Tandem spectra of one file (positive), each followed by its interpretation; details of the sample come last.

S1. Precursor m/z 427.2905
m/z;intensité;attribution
86.0951;2;
169.1341;5;C9H17N2O+
185.1645;11;C10H21N2O+
213.1599;2;
215.1390;100;C10H19N2O3+
216.1421;11;
Ion C21H39N4O5+, likely [M+H]+ of C21H38N4O5; structure open. Class: Polypeptides. Estimated probability 0.98. Retention 3.4 min.
Structure candidates for C21H38N4O5 [M+H]+, most likely first: CC(C)CC(NC(=O)C(N)C(C)C)C(=O)N1CCCC1C(=O)NC(C(=O)O)C(C)C (30%); CCC(C)C(NC(=O)C(N)C(C)C)C(=O)N1CCCC1C(=O)NC(C(=O)O)C(C)C (in silico) (6%); CC(C)CC(N)C(=O)NC(C(=O)N1CCCC1C(=O)NC(C(=O)O)C(C)C)C(C)C (in silico) (3%); CCC(C)C(N)C(=O)NC(C(=O)N1CCCC1C(=O)NC(C(=O)O)C(C)C)C(C)C (in silico) (3%); none of these (58%)

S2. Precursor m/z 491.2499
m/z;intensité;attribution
102.0544;4;
120.0797;2;
166.0859;6;C9H12NO2+
181.0973;5;C9H13N2O2+
201.1235;19;C9H17N2O3+
209.0911;5;C10H13N2O3+
217.1338;3;
229.1174;6;C10H17N2O4+
263.1382;100;C14H19N2O3+
264.1414;16;
279.1327;9;C14H19N2O4+
Ion C24H35N4O7+, likely [M+H]+ of C24H34N4O7; structure open. Class: Carboxylic acids and derivatives. Estimated probability 1.00. Retention 3.4 min.
Structure candidates for C24H34N4O7 [M+H]+, most likely first: CCC(C)C(NC(=O)C(N)CC(=O)O)C(=O)N1CCCC1C(=O)NC(Cc1ccccc1)C(=O)O (14%); CC(C)C(NC(=O)C(N)CCC(=O)O)C(=O)N1CCCC1C(=O)NC(Cc1ccccc1)C(=O)O (in silico) (12%); none of these (74%)

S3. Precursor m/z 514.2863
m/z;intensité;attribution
159.0759;9;C6H11N2O3+
183.1489;5;C10H19N2O+
187.0709;12;C7H11N2O4+
229.1545;100;C11H21N2O3+
230.1577;12;
Composition C23H40N5O8+; not identified further. Estimated probability 0.99. Retention 3.5 min.

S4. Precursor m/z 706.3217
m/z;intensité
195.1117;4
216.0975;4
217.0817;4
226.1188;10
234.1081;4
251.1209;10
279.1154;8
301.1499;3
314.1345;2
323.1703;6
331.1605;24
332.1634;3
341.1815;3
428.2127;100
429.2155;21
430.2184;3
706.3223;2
Ion C32H48N7O9S+, likely [M+H]+ of C32H47N7O9S; structure open. Class: Polypeptides. Estimated probability 0.99. Retention 3.5 min.
Structure candidates for C32H47N7O9S [M+H]+, most likely first: CSCCC(N)C(=O)NC(Cc1ccccc1)C(=O)N1CCCC1C(=O)N1CCCC1C(=O)NC(CCC(N)=O)C(=O)NC(CO)C(=O)O (in silico) (21%); none of these (79%)

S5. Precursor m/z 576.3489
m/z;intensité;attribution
110.0710;25;C5H8N3+
116.0701;10;C5H10NO2+
138.0664;6;C6H8N3O+
178.1333;18;C10H16N3+
183.1495;61;C10H19N2O+
184.1519;6;
206.1286;6;C11H16N3O+
211.1445;75;C11H19N2O2+
212.1468;11;
223.1559;100;
224.1587;11;
229.1551;17;C11H21N2O3+
234.1216;4;C12H16N3O2+
251.1505;82;
252.1528;13;
324.2294;4;
326.2071;35;
327.2119;6;
439.2935;5;
461.2871;14;
462.2876;4;
576.3483;20;C28H46N7O6+ precursor
Ion C28H46N7O6+, likely [M+H]+ of C28H45N7O6; structure open. Class: Polypeptides. Estimated probability 1.00. Retention 3.5 min.
Structure candidates for C28H45N7O6 [M+H]+, most likely first: CC(C)CC(NC(=O)C1CCCN1C(=O)C(CC(C)C)NC(=O)C(N)Cc1cnc[nH]1)C(=O)N1CCCC1C(=O)O (13%); CCC(C)C(NC(=O)C1CCCN1C(=O)C(NC(=O)C(N)Cc1cnc[nH]1)C(C)CC)C(=O)N1CCCC1C(=O)O (in silico) (4%); CCC(C)C(NC(=O)C(N)Cc1cnc[nH]1)C(=O)N1CCCC1C(=O)NC(CC(C)C)C(=O)N1CCCC1C(=O)O (in silico) (3%); none of these (80%)

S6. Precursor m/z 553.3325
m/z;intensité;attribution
167.0808;6;C8H11N2O2+
183.1489;14;C10H19N2O+
184.1069;9;C8H14N3O2+
195.0754;7;C9H11N2O3+
211.1434;16;C11H19N2O2+
212.1023;45;C9H14N3O3+
213.1054;5;
229.1538;100;C11H21N2O3+
230.1575;12;
239.1389;4;
245.1125;9;
267.1330;6;
308.1592;6;C15H22N3O4+
309.1447;15;C15H21N2O5+
325.1861;21;C15H25N4O4+
326.1738;9;
343.1964;12;C15H27N4O5+
423.2240;3;
440.2487;22;
441.2516;5;
536.3074;3;
553.3320;34;C26H45N6O7+ precursor
Ion C26H45N6O7+, likely [M+H]+ of C26H44N6O7; structure open. Estimated probability 1.00. Retention 3.6 min.

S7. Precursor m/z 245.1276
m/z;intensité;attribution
91.0524;4;
98.0606;13;C5H8NO+
103.0544;7;C8H7+
112.0228;4;
120.0798;79;C8H10N+
121.0805;7;
126.0785;7;
137.0695;5;C7H9N2O+
153.0668;19;
154.0724;100;
155.0748;6;
172.1105;17;C12H14N+
173.1114;2;
217.1317;6;C13H17N2O+
245.1274;11;C14H17N2O2+ precursor
Composition C14H17N2O2+; not identified further. Class: Carboxylic acids and derivatives. Estimated probability 1.00. Retention 3.7 min.

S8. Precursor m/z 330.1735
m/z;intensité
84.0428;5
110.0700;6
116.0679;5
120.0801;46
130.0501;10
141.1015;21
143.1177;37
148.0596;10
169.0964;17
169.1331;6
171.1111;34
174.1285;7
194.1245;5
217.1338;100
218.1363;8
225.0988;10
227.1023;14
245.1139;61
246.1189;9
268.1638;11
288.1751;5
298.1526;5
Unknown. Retention 3.7 min.

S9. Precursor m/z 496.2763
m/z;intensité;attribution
141.0651;3;
155.0827;3;
169.0608;9;C7H9N2O3+
183.0762;18;C8H11N2O3+
183.1488;100;C10H19N2O+
184.1521;12;
211.1435;7;C11H19N2O2+
231.1705;3;
238.1179;14;C11H16N3O3+
240.1693;2;
266.1136;99;
267.1156;13;
283.1419;3;
328.2224;5;C16H30N3O4+
351.2020;84;
352.2050;18;
353.2109;2;
379.1962;8;C18H27N4O5+
Ion C23H38N5O7+, likely [M+H]+ of C23H37N5O7; structure open. Class: Polypeptides. Estimated probability 0.99. Retention 3.7 min.
Structure candidates for C23H37N5O7 [M+H]+, most likely first: CCC(C)C(NC(=O)C1CCCN1C(=O)CNC(=O)C1CCC(=O)N1)C(=O)NC(C(=O)O)C(C)C (in silico) (15%); CC(C)CC(NC(=O)C1CCCN1C(=O)CNC(=O)C1CCC(=O)N1)C(=O)NC(C(=O)O)C(C)C (in silico) (4%); none of these (81%)

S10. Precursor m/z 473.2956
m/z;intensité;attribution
86.0953;16;C5H12N+
102.0540;6;C4H8NO2+
110.0692;2;
118.0862;5;C5H12NO2+
129.1022;2;
183.1501;2;
185.1658;4;
197.1282;13;C10H17N2O2+
215.1389;100;C10H19N2O3+
216.1420;10;
230.1133;3;
231.1703;27;C11H23N2O3+
232.1703;5;C15H22NO+
243.1333;75;C11H19N2O4+
244.1354;9;
356.2179;3;
Ion C22H41N4O7+, likely [M+H]+ of C22H40N4O7; structure open. Estimated probability 0.94. Retention 3.8 min.

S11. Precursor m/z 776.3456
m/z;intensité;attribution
136.0748;19;C8H10NO+
159.0756;3;
197.1277;8;C10H17N2O2+
203.1021;100;
204.1050;10;
225.1229;14;C11H17N2O3+
230.1134;6;
245.1154;3;
312.1549;3;
340.1497;61;
341.1525;11;
343.1959;4;
365.1796;3;
366.1651;10;
383.1917;30;
384.1951;5;
411.1864;76;
412.1895;16;
546.2535;10;
547.2588;3;
574.2498;16;
575.2499;5;
Ion C35H50N7O13+, likely [M+H]+ of C35H49N7O13; structure open. Class: Polypeptides. Estimated probability 0.96. Retention 3.8 min.
Structure candidates for C35H49N7O13 [M+H]+, most likely first: CC(C)CC(NC(=O)C1CCC(=O)N1)C(=O)NC(CC(=O)O)C(=O)NC(C)C(=O)NC(Cc1ccc(O)cc1)C(=O)N1CCCC1C(=O)NC(CO)C(=O)O (in silico) (10%); none of these (90%)

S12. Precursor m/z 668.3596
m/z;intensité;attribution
167.0809;6;C8H11N2O2+
184.1075;10;C8H14N3O2+
195.0761;5;C9H11N2O3+
201.1226;9;C9H17N2O3+
212.1026;57;C9H14N3O3+
213.1054;6;
229.1542;100;C11H21N2O3+
230.1573;11;
264.1334;3;
292.1284;2;
309.1471;6;C20H21O3+
326.1709;6;
343.1970;8;
377.2172;2;
423.2230;5;
440.2494;55;
441.2524;13;
651.3339;2;
668.3613;2;C30H50N7O10+ precursor
Ion C30H50N7O10+, likely [M+H]+ of C30H49N7O10; structure open. Class: Peptidomimetics. Estimated probability 1.00. Retention 3.8 min.

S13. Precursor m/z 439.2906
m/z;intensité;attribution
86.0957;3;
116.0693;12;C5H10NO2+
126.0536;4;C6H8NO2+
183.1486;100;C10H19N2O+
184.1526;10;
211.1434;86;C11H19N2O2+
212.1472;10;
215.1379;2;
217.1336;2;
226.1200;2;
229.1542;66;C11H21N2O3+
230.1576;8;
244.1633;2;
324.2263;9;C17H30N3O3+
325.2287;3;
326.2063;17;C16H28N3O4+
439.2921;7;C22H39N4O5+ precursor
Ion C22H39N4O5+, likely [M+H]+ of C22H38N4O5; structure open. Class: Polypeptides. Estimated probability 0.96. Retention 3.9 min.
Structure candidates for C22H38N4O5 [M+H]+, most likely first: CC(C)CC(N)C(=O)N1CCCC1C(=O)NC(CC(C)C)C(=O)N1CCCC1C(=O)O (in silico) (7%); CCC(C)C(N)C(=O)N1CCCC1C(=O)NC(CC(C)C)C(=O)N1CCCC1C(=O)O (in silico) (4%); CCC(C)C(NC(=O)C1CCCN1C(=O)C(N)CC(C)C)C(=O)N1CCCC1C(=O)O (in silico) (3%); none of these (86%)

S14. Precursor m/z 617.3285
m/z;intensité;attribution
120.0799;6;C8H10N+
127.0859;23;C6H11N2O+
155.0809;50;C7H11N2O2+
183.1487;85;C10H19N2O+
184.1521;9;
211.1438;61;C11H19N2O2+
212.1467;8;
217.1335;10;C13H17N2O+
219.1337;12;
245.1285;8;C14H17N2O2+
274.1548;7;C15H20N3O2+
284.1393;21;
298.1761;5;
302.1494;13;C16H20N3O3+
316.1859;100;C14H26N3O5+
317.1889;16;
371.2086;8;
399.2025;14;
463.2547;7;
484.2925;9;
512.2870;8;C27H38N5O5+
617.3275;15;C30H45N6O8+ precursor
Ion C30H45N6O8+, likely [M+H]+ of C30H44N6O8; structure open. Class: Polypeptides. Estimated probability 0.98. Retention 4.0 min.
Structure candidates for C30H44N6O8 [M+H]+, most likely first: CC(C)CC(NC(=O)C1CCCN1C(=O)C(Cc1ccccc1)NC(=O)C1CCCN1C(=O)CN)C(=O)NC(CO)C(=O)O (in silico) (8%); CCC(C)C(NC(=O)C1CCCN1C(=O)C(Cc1ccccc1)NC(=O)C1CCCN1C(=O)CN)C(=O)NC(CO)C(=O)O (in silico) (8%); none of these (84%)

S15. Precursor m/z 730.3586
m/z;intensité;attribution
129.1014;6;C6H13N2O+
147.1124;10;C6H15N2O2+
167.0812;2;
217.1335;26;C13H17N2O+
218.1372;4;
226.1548;16;C11H20N3O2+
227.1546;2;
243.0796;2;
244.1654;100;C11H22N3O3+
245.1287;5;
245.1684;13;
340.1325;19;
341.1355;4;
391.2338;5;
459.2059;5;
487.2009;3;
488.2863;13;
489.2891;4;
730.3575;92;C35H52N7O8S+ precursor
Ion C35H52N7O8S+, likely [M+H]+ of C35H51N7O8S; structure open. Estimated probability 0.96. Retention 4.0 min.
Structure candidates for C35H51N7O8S [M+H]+, most likely first: CSCCC(NC(=O)C1CCC(=O)N1)C(=O)N1CCCC1C(=O)NC(Cc1ccccc1)C(=O)N1CCCC1C(=O)NC(CCCCN)C(=O)O (in silico) (23%); none of these (77%)

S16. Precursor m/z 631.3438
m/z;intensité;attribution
120.0800;9;C8H10N+
127.0861;24;C6H11N2O+
155.0812;55;C7H11N2O2+
183.1488;96;C10H19N2O+
184.1524;15;
211.1435;81;C11H19N2O2+
212.1458;11;
217.1335;9;C13H17N2O+
233.1480;14;
245.1281;11;C14H17N2O2+
274.1543;8;C15H20N3O2+
284.1378;24;C16H18N3O2+
302.1490;14;C16H20N3O3+
312.1902;12;C15H26N3O4+
330.2014;100;C15H28N3O5+
331.2057;17;
371.2079;10;C20H27N4O3+
399.2018;18;
477.2678;9;
484.2898;13;
512.2875;9;
631.3454;15;C31H47N6O8+ precursor
Ion C31H47N6O8+, likely [M+H]+ of C31H46N6O8; structure open. Class: Polypeptides. Estimated probability 0.96. Retention 4.1 min.

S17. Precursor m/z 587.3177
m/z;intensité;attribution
120.0802;6;C8H10N+
127.0858;22;C6H11N2O+
155.0807;45;C7H11N2O2+
156.0849;5;
183.1485;69;C10H19N2O+
184.1519;8;
189.1227;13;C8H17N2O3+
211.1433;40;C11H19N2O2+
212.1473;5;
215.1380;4;C10H19N2O3+
217.1333;9;C13H17N2O+
245.1271;7;C14H17N2O2+
274.1528;5;C15H20N3O2+
284.1388;16;C16H18N3O2+
286.1755;100;C13H24N3O4+
287.1781;17;
302.1499;8;
371.2068;6;
399.2003;10;C21H27N4O4+
433.2421;6;
484.2915;5;C26H38N5O4+
587.3159;8;C29H43N6O7+ precursor
Ion C29H43N6O7+, likely [M+H]+ of C29H42N6O7; structure open. Class: Polypeptides. Estimated probability 0.98. Retention 4.1 min.
Structure candidates for C29H42N6O7 [M+H]+, most likely first: CC(C)CC(NC(=O)C1CCCN1C(=O)C(Cc1ccccc1)NC(=O)C1CCCN1C(=O)CN)C(=O)NCC(=O)O (in silico) (13%); CCC(C)C(NC(=O)C1CCCN1C(=O)C(Cc1ccccc1)NC(=O)C1CCCN1C(=O)CN)C(=O)NCC(=O)O (in silico) (6%); none of these (81%)

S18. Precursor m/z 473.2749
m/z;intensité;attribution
120.0799;6;C8H10N+
183.1494;5;C10H19N2O+
217.1333;35;C13H17N2O+
218.1370;5;
229.1543;100;C11H21N2O3+
230.1575;12;
245.1281;9;C14H17N2O2+
376.2228;4;C20H30N3O4+
Ion C25H37N4O5+, likely [M+H]+ of C25H36N4O5; structure open. Class: Polypeptides. Estimated probability 1.00. Retention 4.2 min.
Structure candidates for C25H36N4O5 [M+H]+, most likely first: CCC(C)C(NC(=O)C1CCCN1C(=O)C(Cc1ccccc1)NC(=O)C1CCCN1)C(=O)O (in silico) (19%); CC(C)CC(NC(=O)C1CCCN1C(=O)C(Cc1ccccc1)NC(=O)C1CCCN1)C(=O)O (in silico) (3%); none of these (78%)

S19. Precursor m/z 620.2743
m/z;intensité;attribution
116.0700;10;C5H10NO2+
120.0792;4;C8H10N+
167.0816;8;C8H11N2O2+
185.0915;17;C8H13N2O3+
217.1332;100;C13H17N2O+
218.1362;15;
233.0954;28;
244.1303;5;
245.1281;74;C14H17N2O2+
246.1309;12;
261.0900;29;
262.0930;3;
263.1387;20;C14H19N2O3+
340.1317;8;
358.1439;9;
360.1908;33;
361.1936;8;
393.9716;4;
477.9901;6;
505.2101;4;
540.0065;18;
558.0171;6;
Ion C29H42N5O8S+, likely [M+H]+ of C29H41N5O8S; structure open. Class: Polypeptides. Estimated probability 0.99. Retention 4.2 min.
Structure candidates for C29H41N5O8S [M+H]+, most likely first: CSCCC(NC(=O)C(N)CCC(=O)O)C(=O)N1CCCC1C(=O)NC(Cc1ccccc1)C(=O)N1CCCC1C(=O)O (in silico) (23%); none of these (77%)

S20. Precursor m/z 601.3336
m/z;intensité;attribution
127.0856;23;C6H11N2O+
155.0809;49;C7H11N2O2+
164.0809;9;C8H10N3O+
183.1486;89;C10H19N2O+
184.1514;10;
203.1386;18;C9H19N2O3+
211.1437;61;C11H19N2O2+
212.1458;7;
217.1335;9;C13H17N2O+
245.1283;8;C14H17N2O2+
274.1541;8;C15H20N3O2+
277.1664;11;
284.1385;21;C16H18N3O2+
300.1909;100;C14H26N3O4+
301.1945;17;
302.1497;13;C16H20N3O3+
371.2073;7;
399.2020;12;C21H27N4O4+
447.2573;8;
484.2914;8;C26H38N5O4+
512.2861;7;C27H38N5O5+
601.3317;12;C30H45N6O7+ precursor
Ion C30H45N6O7+, likely [M+H]+ of C30H44N6O7; structure open. Class: Polypeptides. Estimated probability 0.97. Retention 4.2 min.
Structure candidates for C30H44N6O7 [M+H]+, most likely first: CC(C)CC(NC(=O)C1CCCN1C(=O)C(Cc1ccccc1)NC(=O)C1CCCN1C(=O)CN)C(=O)NC(C)C(=O)O (in silico) (8%); CCC(C)C(NC(=O)C1CCCN1C(=O)C(Cc1ccccc1)NC(=O)C1CCCN1C(=O)CN)C(=O)NC(C)C(=O)O (in silico) (4%); none of these (88%)

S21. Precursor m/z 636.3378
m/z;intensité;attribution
116.0696;7;C5H10NO2+
120.0797;9;C8H10N+
136.0748;7;C8H10NO+
211.1434;2;
233.1280;100;C13H17N2O2+
233.1639;13;C14H21N2O+
234.1311;13;
234.1669;3;
261.1225;73;C14H17N2O3+
261.1585;14;C15H21N2O2+
262.1259;11;
262.1615;3;
279.1334;19;C14H19N2O4+
280.1364;3;
358.2112;7;C20H28N3O3+
376.1854;39;C19H26N3O5+
377.1886;8;
489.2677;2;
493.2787;2;
521.2731;3;
Ion C34H46N5O7+, likely [M+H]+ of C34H45N5O7; structure open. Estimated probability 1.00. Retention 4.3 min.
Structure candidates for C34H45N5O7 [M+H]+, most likely first: CCC(C)C(NC(=O)C(N)Cc1ccccc1)C(=O)N1CCCC1C(=O)NC(Cc1ccc(O)cc1)C(=O)N1CCCC1C(=O)O (in silico) (7%); CC(C)CC(NC(=O)C(N)Cc1ccccc1)C(=O)N1CCCC1C(=O)NC(Cc1ccc(O)cc1)C(=O)N1CCCC1C(=O)O (in silico) (5%); none of these (88%)

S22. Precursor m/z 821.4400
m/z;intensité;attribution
155.0803;10;C7H11N2O2+
169.1327;43;C9H17N2O+
197.1277;10;C10H17N2O2+
215.1380;90;C10H19N2O3+
216.1408;10;
272.1594;38;
310.2116;7;C16H28N3O3+
338.1335;36;
367.2331;10;
385.2433;35;
386.2458;8;
409.2064;47;
410.2109;10;
437.2015;100;
438.2041;21;
522.2910;8;
550.2843;50;
551.2872;15;
581.3632;26;
582.3659;8;
607.3061;37;
608.3096;12;
Ion C38H61N8O12+, likely [M+H]+ of C38H60N8O12; structure open. Class: Polypeptides. Estimated probability 0.93. Retention 4.4 min.
Structure candidates for C38H60N8O12 [M+H]+, most likely first: CC(C)CC(NC(=O)C(NC(=O)C1CCCN1C(=O)C(CCC(=O)O)NC(=O)C1CCC(=O)N1)C(C)C)C(=O)NCC(=O)N1CCCC1C(=O)NC(C(=O)O)C(C)C (in silico) (20%); none of these (80%)

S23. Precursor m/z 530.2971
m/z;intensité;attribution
120.0794;5;C8H10N+
127.0855;25;C6H11N2O+
128.0881;2;
155.0807;38;C7H11N2O2+
156.0828;3;
183.1479;3;
186.1236;5;C8H16N3O2+
217.1325;3;
229.1538;100;C11H21N2O3+
230.1572;12;
245.1275;2;
256.1349;2;
274.1548;3;
284.1301;10;
302.1494;5;C16H20N3O3+
376.2234;3;
397.2090;3;
530.2965;2;C27H40N5O6+ precursor
Ion C27H40N5O6+, likely [M+H]+ of C27H39N5O6; structure open. Class: Polypeptides. Estimated probability 0.97. Retention 4.4 min.
Structure candidates for C27H39N5O6 [M+H]+, most likely first: CCC(C)C(NC(=O)C1CCCN1C(=O)C(Cc1ccccc1)NC(=O)C1CCCN1C(=O)CN)C(=O)O (49%); CC(C)CC(NC(=O)C1CCCN1C(=O)C(Cc1ccccc1)NC(=O)C1CCCN1C(=O)CN)C(=O)O (21%); none of these (30%)

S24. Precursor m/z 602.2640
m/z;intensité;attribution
116.0694;14;C5H10NO2+
136.0756;5;C8H10NO+
155.0816;5;C7H11N2O2+
167.0812;9;C8H11N2O2+
183.1485;8;C10H19N2O+
213.0857;5;C9H13N2O4+
217.1326;100;C13H17N2O+
218.1365;16;
230.1136;17;
243.0784;5;
245.1281;33;C14H17N2O2+
246.1298;5;
257.0945;8;
263.1382;11;C14H19N2O3+
332.1461;5;
337.2227;11;
340.1317;28;C15H22N3O4S+
341.1369;6;
360.1912;15;
361.1935;5;
365.2197;6;
459.2051;7;
Ion C29H40N5O7S+, likely [M+H]+ of C29H39N5O7S; structure open. Estimated probability 0.95. Retention 4.8 min.
Structure candidates for C29H39N5O7S [M+H]+, most likely first: CSCCC(NC(=O)C1CCC(=O)N1)C(=O)N1CCCC1C(=O)NC(Cc1ccccc1)C(=O)N1CCCC1C(=O)O (in silico) (22%); none of these (78%)

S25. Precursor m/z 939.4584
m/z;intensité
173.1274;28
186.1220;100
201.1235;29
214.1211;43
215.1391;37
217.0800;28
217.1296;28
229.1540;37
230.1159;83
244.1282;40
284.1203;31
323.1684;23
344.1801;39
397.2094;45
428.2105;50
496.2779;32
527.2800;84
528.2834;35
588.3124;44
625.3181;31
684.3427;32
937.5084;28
Unknown. Retention 4.8 min.

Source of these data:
Organism: Staphylococcus aureus
MS platform: impact
Medium: CA-MHB
Method: positive polarity, MS2
Strain: LAC
Time: 1.0 h
Dataset: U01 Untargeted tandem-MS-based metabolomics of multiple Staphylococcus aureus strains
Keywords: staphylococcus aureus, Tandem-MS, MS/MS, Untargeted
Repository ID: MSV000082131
